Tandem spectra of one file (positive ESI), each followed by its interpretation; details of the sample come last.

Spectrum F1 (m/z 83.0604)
55.0547 244
56.0500 999 C3H6N+
56.9656 126
60.9585 131
67.0549 35
71.0294 301
72.0285 53
80.0353 107
81.0342 23
83.0605 470 precursor
ID: Ion C4H7N2+, likely [M+H]+ of C4H6N2; structure open. (p = 0.95). It comes off at 192 s.
Candidates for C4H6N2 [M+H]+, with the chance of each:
Fomepizole, Cc1cn[nH]c1, p=48%
4-methylimidazole, Cc1cnc[nH]1, p=6%
not listed, p=46%

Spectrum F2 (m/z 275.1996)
81.0708 229 C6H9+
95.0855 999 C7H11+
107.0856 353 C8H11+
109.1025 230
121.1013 872 C9H13+
139.1138 159
147.0807 189 C10H11O+
173.1350 170
229.1596 175 C16H21O+
229.1951 386 C17H25+
ID: Ion formula C18H27O2+; adduct and structure open. (p = 1.00). It comes off at 195 s.

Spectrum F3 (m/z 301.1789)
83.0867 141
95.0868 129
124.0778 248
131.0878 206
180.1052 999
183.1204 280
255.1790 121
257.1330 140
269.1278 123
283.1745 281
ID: Unassigned. It comes off at 198 s.

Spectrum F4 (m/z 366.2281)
59.0496 96 C3H7O+
209.1327 96
211.1120 263
249.1635 75 C19H21+
267.1739 999 C19H23O+
268.1773 243
285.1843 270 C19H25O2+
313.1793 191 C20H25O3+
331.1899 370 C20H27O4+
332.1931 99
ID: Ion C20H32NO5+, likely [M+NH4]+ of C20H28O5; structure open. (p = 0.95). It comes off at 199 s.

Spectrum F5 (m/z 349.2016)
109.1013 332 C8H13+
148.0758 432
243.1738 300 C17H23O+
267.1738 925 C19H23O+
268.1772 328
285.1843 854 C19H25O2+
303.1949 589 C19H27O3+
331.1902 999 C20H27O4+
332.1925 356
349.2009 486 precursor
ID: Ion C20H29O5+, likely [M+H]+ of C20H28O5; structure open. Class: Prenol lipids. (p = 0.98). It comes off at 201 s.

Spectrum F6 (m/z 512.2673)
105.0699 92 C8H9+
126.0222 999 C2H8NO3S+
147.1170 91 C11H15+
208.0639 152 C7H14NO4S+
323.2365 113
351.2321 111 C24H31O2+
369.2423 106 C24H33O3+
448.2519 102
476.2467 113
494.2572 89 C26H40NO6S+
ID: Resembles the [M+H-2H2O]+ spectrum of taurohyocholic acid (CC(CCC(=O)NCCS(=O)(=O)O)C1CCC2C3C(O)C(O)C4CC(O)CCC4(C)C3CCC12C, m/z 480.2778); the precursor differs by +O2. That gives C26H42NO7S+. The scaffold is a hypothesis. It comes off at 204 s.

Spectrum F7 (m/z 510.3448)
74.0603 245 C3H8NO+
86.0965 162 C5H12N+
102.0550 306 C4H8NO2+
107.0857 94 C8H11+
120.0657 999 C4H10NO3+
126.0222 107
180.1020 96 C10H14NO2+
337.2527 152
456.3118 160 C28H42NO4+
474.3222 123 C28H44NO5+
ID: Ion C28H48NO7+, likely [M+H]+ of C28H47NO7; structure open. Class: Steroids and steroid derivatives. (p = 0.86). It comes off at 208 s.
Candidates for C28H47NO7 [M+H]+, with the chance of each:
Thr-bMCA, CC(O)C(NC(=O)CCC(C)C1CCC2C3C(O)C(O)C4CC(O)CCC4(C)C3CCC12C)C(=O)O (in silico), p=8%
Thr-CA, CC(O)C(NC(=O)CCC(C)C1CCC2C3C(O)CC4CC(O)CCC4(C)C3CC(O)C12C)C(=O)O, p=5%
not listed, p=87%

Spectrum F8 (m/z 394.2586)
86.0965 140
109.1025 140
209.1335 151 C16H17+
211.1118 305 C15H15O+
267.1739 999 C19H23O+
268.1775 283
285.1840 360 C19H25O2+
313.1794 247 C20H25O3+
331.1899 754 C20H27O4+
332.1937 254
ID: Ion formula C22H36NO5+; adduct and structure open. Class: Prenol lipids. (p = 0.99). It comes off at 210 s.

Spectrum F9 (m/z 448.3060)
76.0395 661 C2H6NO2+
81.0700 657 C6H9+
99.0815 520
107.0856 532 C8H11+
159.1168 627 C12H15+
271.2051 728 C19H27O+
319.2419 558 C24H31+
337.2524 958 C24H33O+
395.2953 512
412.2851 999 C26H38NO3+
ID: Ion formula C26H42NO5+; adduct and structure open. Class: Steroids and steroid derivatives. (p = 1.00). It comes off at 211 s.

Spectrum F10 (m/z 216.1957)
69.0702 343 C5H9+
81.0700 415 C6H9+
83.0856 634 C6H11+
95.0857 309 C7H11+
97.1012 493 C7H13+
107.0856 391 C8H11+
121.1014 343 C9H13+
163.1481 999 C12H19+
181.1588 580 C12H21O+
202.1230 682
ID: Ion formula C12H26NO2+; adduct and structure open. (p = 1.00). It comes off at 212 s.

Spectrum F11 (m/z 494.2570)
126.0221 522 C2H8NO3S+
155.0857 85 C12H11+
197.1327 83 C15H17+
209.1327 999 C16H17+
210.1362 186
227.1432 97 C16H19O+
315.2105 92 C24H27+
333.2209 282 C24H29O+
351.2318 212 C24H31O2+
476.2463 175 C26H38NO5S+
ID: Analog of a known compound (CC(CCC(=O)NCCS(=O)(=O)O)C1CCC2C3C=CC4CC(=O)CCC4(C)C3CC(O)C12C); mass difference -2.0157, -H2. Ion C26H40NO6S+, neutral C26H39NO6S. Most simply two fewer hydrogens (one more ring or double bond), position undetermined. The link is tentative. It comes off at 214 s.

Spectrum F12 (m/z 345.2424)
147.1169 260 C11H15+
159.1168 370 C12H15+
161.1325 230 C12H17+
253.1948 739 C19H25+
254.1990 225
271.2096 217
281.2260 259 C21H29+
283.1688 205
327.2315 999 C22H31O2+
328.2346 291
ID: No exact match. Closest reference: a known compound, CC1(C(=O)O)CCCC2(C)C1CCC13CC(CCC21)C1(CO)OC31 ([M+H-H2O]+ 317.2111), shifted by +28.0313 (+C2H4). That gives C22H33O3+. The formula is firmer than the structure. It comes off at 215 s.

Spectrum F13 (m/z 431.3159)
81.0700 675 C6H9+
95.0855 513 C7H11+
159.1168 598 C12H15+
165.0911 602 C10H13O2+
253.1950 605 C19H25+
255.2104 999 C19H27+
271.2051 558 C19H27O+
395.2946 544 C27H39O2+
413.3060 564 C27H41O3+
415.3209 498
ID: Best ion formula, uncertain: C27H43O4+. (p = 0.60). It comes off at 216 s.

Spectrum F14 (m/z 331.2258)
81.0711 494
135.1170 400 C10H15+
147.1170 397 C11H15+
151.0755 348 C9H11O2+
161.1325 913 C12H17+
175.1483 391 C13H19+
231.1378 412 C15H19O2+
267.2108 328 C20H27+
313.2152 999 C21H29O2+
331.2260 951 precursor
ID: Ion formula C21H31O3+; adduct and structure open. (p = 0.99). It comes off at 218 s.

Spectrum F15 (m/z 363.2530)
133.1013 259 C10H13+
159.1169 562 C12H15+
253.1949 569 C19H25+
271.2052 324 C19H27O+
299.2361 243 C21H31O+
319.1903 302 C19H27O4+
327.2314 999 C22H31O2+
328.2350 295
345.2423 660 C22H33O3+
346.2462 231
ID: Ion formula C22H35O4+; adduct and structure open. (p = 1.00). It comes off at 218 s.

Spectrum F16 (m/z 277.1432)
165.0911 318 C10H13O2+
189.0912 250 C12H13O2+
203.1069 185 C13H15O2+
215.1069 251 C14H15O2+
217.1222 226 C14H17O2+
231.1379 999 C15H19O2+
232.1412 206
241.1222 324 C16H17O2+
259.1326 710 C16H19O3+
260.1362 162
ID: Ion C16H21O4+, likely [M+H]+ of C16H20O4; structure open. (p = 0.85). It comes off at 218 s.
Candidates, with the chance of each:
CC1=C(C)C(=O)C(CCC2(C)CCC(=O)O2)=C(C)C1=O as [M+H]+, p=21%
CC(=CCC1=C(C)C(=O)C(C)=C(C)C1=O)CCC(=O)O as [M+H]+, p=16%
Tocopheronic acid, CC1=C(C)C(=O)C(CCC(C)(O)CCC(=O)O)=C(C)C1=O as [M+H-H2O]+, p=7%
not listed, p=56%

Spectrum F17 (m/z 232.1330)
134.0602 38
162.0914 38
175.0992 22
176.1072 111 C11H14NO+
189.1150 67
204.1386 999 C13H18NO+
205.1419 182
232.1330 120 precursor
ID: Ion formula C14H18NO2+; adduct and structure open. (p = 1.00). It comes off at 219 s.

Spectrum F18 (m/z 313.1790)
131.0857 51 C10H11+
145.1014 163 C11H13+
159.1170 58 C12H15+
209.1328 54 C16H17+
249.1636 141 C19H21+
267.1784 89
270.1609 45 C18H22O2+•
295.1185 52
298.1557 107 C19H22O3+•
313.1793 999 precursor
ID: Ion formula C20H25O3+; adduct and structure open. (p = 1.00). It comes off at 221 s.

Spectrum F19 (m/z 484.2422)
95.0856 58 C7H11+
152.0707 117 C8H10NO2+
166.0864 149 C9H12NO2+
180.1021 200 C10H14NO2+
194.0816 83 C10H12NO3+
303.1691 85 C17H23N2O3+
331.1649 216 C18H23N2O4+
359.1603 999 C19H23N2O5+
360.1635 244
369.2431 56 C24H33O3+
ID: Ion C26H34N3O6+, likely [M+H]+ of C26H33N3O6; structure open. (p = 0.90). It comes off at 221 s.

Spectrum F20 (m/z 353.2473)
81.0700 128 C6H9+
95.0855 109 C7H11+
119.0856 98 C9H11+
145.1013 110 C11H13+
157.1013 125 C12H13+
159.1168 153 C12H15+
211.1482 99 C16H19+
335.2365 282 C24H31O+
336.2403 88
353.2476 999 precursor
ID: Best ion formula, uncertain: C24H33O2+. Possibly formed in the source. (p = 0.78). It comes off at 222 s.

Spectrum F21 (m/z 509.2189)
81.0699 28
86.0966 31
95.0857 32
109.1013 26
126.0222 35
411.2508 999 C24H36NaO4+
412.2542 324
413.2626 60
429.2614 556 C24H38NaO5+
430.2646 166
ID: Ion C24H38NaO8S+, likely [M+Na]+ of C24H38O8S; structure open. (p = 0.97). It comes off at 223 s.
Candidates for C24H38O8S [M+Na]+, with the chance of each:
CC(CCC(=O)O)C1CCC2C3C(O)CC4CC(OS(=O)(=O)O)CCC4(C)C3CC(=O)C12C (in silico), p=13%
CC(CCC(=O)O)C1CCC2C3C(OS(=O)(=O)O)CC4CC(=O)CCC4(C)C3CC(O)C12C, p=13%
CC(CCC(=O)O)C1CCC2C3C(=O)CC4CC(O)CCC4(C)C3CC(OS(=O)(=O)O)C12C (in silico), p=3%
not listed, p=71%

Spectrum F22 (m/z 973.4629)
259.1691 21
335.2366 106 C24H31O+
336.2401 24
353.2476 417 C24H33O2+
354.2510 98
371.2584 999 C24H35O3+
372.2616 222
373.2672 23
389.2683 46 C24H37O4+
ID: Ion formula C48H77O16S2+; adduct and structure open. Class: Steroids and steroid derivatives. This ion alone may not settle the call. (p = 0.97). It comes off at 223 s.

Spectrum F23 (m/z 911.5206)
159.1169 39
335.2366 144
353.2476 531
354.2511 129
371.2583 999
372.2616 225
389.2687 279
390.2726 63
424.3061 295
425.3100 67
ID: Not annotated. It comes off at 224 s.

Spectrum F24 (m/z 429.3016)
95.0855 742 C7H11+
107.0856 442 C8H11+
121.1014 444 C9H13+
133.1014 550 C10H13+
147.1170 446 C11H15+
159.1168 599 C12H15+
229.1585 437 C16H21O+
393.2793 508 C27H37O2+
411.2896 870 C27H39O3+
429.3047 999 precursor
ID: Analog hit: 3-Dehydrocholic acid | CC(CCC(=O)O)C1CCC2C3C(O)CC4CC(=O)CCC4(C)C3CC(O)C12C | [M+H-2H2O]+ | delta +58.0419 | +C3H6O. That gives C27H41O4+. The scaffold is a hypothesis. It comes off at 225 s.

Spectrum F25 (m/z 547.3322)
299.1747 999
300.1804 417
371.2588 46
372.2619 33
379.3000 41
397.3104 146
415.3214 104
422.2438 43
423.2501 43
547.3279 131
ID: Not annotated. It comes off at 225 s.

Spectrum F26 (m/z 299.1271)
107.0492 774 C7H7O+
108.0525 70
133.0651 999 C9H9O+
134.0684 105
145.0650 94 C10H9O+
145.1017 65
149.0599 69 C9H9O2+
245.0956 73 C18H13O+
263.1064 172 C18H15O2+
281.1164 96 C18H17O3+
ID: Level 3: C18H18O4 | [M+H]+ | Enterolactone or isomer | O=C1OCC(Cc2cccc(O)c2)C1Cc1cccc(O)c1. It comes off at 227 s.

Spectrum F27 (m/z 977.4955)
213.1639 53 C16H21+
227.1791 32
241.1950 36
245.1535 33
319.2417 35
337.2521 53 C24H33O+
355.2632 999 C24H35O2+
356.2665 253
373.2738 737 C24H37O3+
374.2772 189
ID: Ion formula C48H81O16S2+; adduct and structure open. (p = 1.00). It comes off at 229 s.
Candidates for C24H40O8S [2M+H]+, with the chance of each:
Cholic acid 3-sulfate, CC(CCC(=O)O)C1CCC2C3C(O)CC4CC(OS(=O)(=O)O)CCC4(C)C3CC(O)C12C, p=13%
not listed, p=87%

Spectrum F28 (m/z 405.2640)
95.0855 311 C7H11+
323.2365 397 C23H31O+
333.2209 334 C24H29O+
351.2319 999 C24H31O2+
352.2348 321
353.2474 763
369.2425 945 C24H33O3+
370.2454 318
371.2580 592
387.2529 936 C24H35O4+
ID: Ion formula C24H37O5+; adduct and structure open. (p = 1.00). It comes off at 230 s.
Candidates, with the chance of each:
7beta-hydroxy-3,12-dioxo-5beta-cholan-24-oate, CC(CCC(=O)O)C1CCC2C3C(O)CC4CC(=O)CCC4(C)C3CC(=O)C12C as [M+H]+, p=12%
CC(CCC(=O)O)C1CCC2C3C(O)CC4CC(O)CCC4(C)C3C(O)C(=O)C12C as [M+H-H2O]+, p=3%
not listed, p=85%

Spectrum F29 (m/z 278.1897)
84.0808 101 C5H10N+
91.0542 363 C7H7+ benzyl/tropylium
105.0700 312 C8H9+
117.0700 287 C9H9+
155.0856 87 C12H11+
191.0857 150 C15H11+
218.1090 64 C17H14+•
233.1324 407 C18H17+
234.1357 101
278.1898 999 precursor
ID: Amitriptyline, C20H23N, [M+H]+, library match (level 2). SMILES c12ccccc1C(=CCCN(C)C)c1ccccc1CC2. It comes off at 231 s.

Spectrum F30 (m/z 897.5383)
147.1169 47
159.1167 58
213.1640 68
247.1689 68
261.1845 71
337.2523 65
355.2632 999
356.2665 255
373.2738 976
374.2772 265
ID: No annotation. It comes off at 231 s.

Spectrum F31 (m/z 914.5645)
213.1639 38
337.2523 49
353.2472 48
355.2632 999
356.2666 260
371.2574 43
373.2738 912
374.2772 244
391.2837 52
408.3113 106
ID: No annotation. It comes off at 232 s.

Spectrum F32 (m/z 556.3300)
95.0856 291 C7H11+
126.0222 999 C2H8NO3S+
159.1170 297 C12H15+
161.1323 249 C12H17+
253.1948 257 C19H25+
269.1898 233 C19H25O+
377.2842 423 C27H37O+
395.2951 293 C27H39O2+
502.3001 355 C29H44NO4S+
520.3097 371 C29H46NO5S+
ID: Ion C29H50NO7S+, likely [M+H]+ of C29H49NO7S; structure open. (p = 0.85). It comes off at 233 s.

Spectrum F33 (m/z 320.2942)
58.0656 138 C3H8N+
91.0542 416 C7H7+
92.0575 34
95.0856 11
124.0759 17 C7H10NO+
126.0915 13
160.0790 38
228.2321 223 C14H30NO+
229.2354 40
320.2944 999 precursor
ID: Ion C21H38NO+, likely [M]+ of C21H38NO; structure open. Class: Benzene and substituted derivatives. (p = 0.94). It comes off at 234 s.
Candidates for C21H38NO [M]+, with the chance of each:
benzyl-(12-hydroxydodecyl)-dimethylazanium, C[N+](C)(CCCCCCCCCCCCO)Cc1ccccc1, p=49%
benzyl-(11-hydroxydodecyl)-dimethylazanium, CC(O)CCCCCCCCCC[N+](C)(C)Cc1ccccc1, p=8%
benzyl-(2-hydroxydodecyl)-dimethylazanium, CCCCCCCCCCC(O)C[N+](C)(C)Cc1ccccc1, p=5%
not listed, p=38%

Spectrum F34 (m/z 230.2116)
69.0702 604 C5H9+
81.0700 407 C6H9+
83.0856 508 C6H11+
95.0856 527 C7H11+
97.1012 605 C7H13+
121.1013 525 C9H13+
135.1170 356 C10H15+
177.1640 999 C13H21+
195.1747 566 C13H23O+
212.2010 296 C13H26NO+
ID: Ion formula C13H28NO2+; adduct and structure open. (p = 0.99). It comes off at 234 s.

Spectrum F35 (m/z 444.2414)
109.1012 353 C8H13+
121.1013 535 C9H13+
126.0221 768 C2H8NO3S+
149.1327 239 C11H17+
264.1259 259 C11H22NO4S+
273.2207 231 C19H29O+
301.2157 210 C20H29O2+
316.1571 257 C15H26NO4S+
398.2361 999 C21H36NO4S+
399.2393 286
ID: Ion C22H38NO6S+, likely [M+H]+ of C22H37NO6S; structure open. (p = 0.86). It comes off at 234 s.

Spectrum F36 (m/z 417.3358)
81.0700 320 C6H9+
95.0855 273 C7H11+
109.1013 330 C8H13+
145.1014 359 C11H13+
159.1169 303 C12H15+
285.1844 424
381.3155 550 C27H41O+
399.3263 999 C27H43O2+
400.3300 351
417.3365 356 precursor
ID: Ion formula C27H45O3+; adduct and structure open. (p = 1.00). It comes off at 236 s.

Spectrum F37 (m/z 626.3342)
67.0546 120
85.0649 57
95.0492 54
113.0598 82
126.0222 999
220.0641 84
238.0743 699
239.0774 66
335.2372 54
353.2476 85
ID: No confident match or formula. It comes off at 236 s.

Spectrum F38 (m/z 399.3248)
81.0700 282 C6H9+
95.0855 249 C7H11+
107.0856 264 C8H11+
109.1012 469 C8H13+
145.1013 287 C11H13+
159.1169 299 C12H15+
213.1641 195 C16H21+
381.3153 999 C27H41O+
382.3193 309
399.3264 381 precursor
ID: Ion formula C27H43O2+; adduct and structure open. Class: Steroids and steroid derivatives. (p = 1.00). It comes off at 236 s.

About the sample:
Organism or sample type: Mus musculus
Mass spectrometer: Q-Exactive
Study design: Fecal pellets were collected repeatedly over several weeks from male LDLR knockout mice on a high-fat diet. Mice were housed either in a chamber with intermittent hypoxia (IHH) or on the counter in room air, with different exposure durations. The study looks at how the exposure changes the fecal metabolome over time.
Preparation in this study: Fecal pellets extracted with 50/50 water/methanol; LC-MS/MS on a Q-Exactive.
Cage: 4
Medium: high-fat diet
Dose: 8 weeks
Time: collection 13
Latitude and longitude as deposited: 32.84 N, 117.26 W
Treatment: room air control
Extract: 50/50 water/methanol
Material: feces
Genotype: LDLR knockout
Setting: On counter
Project: Mouse Fecal Metabolites
Tags: Mouse, Fecal, Feces
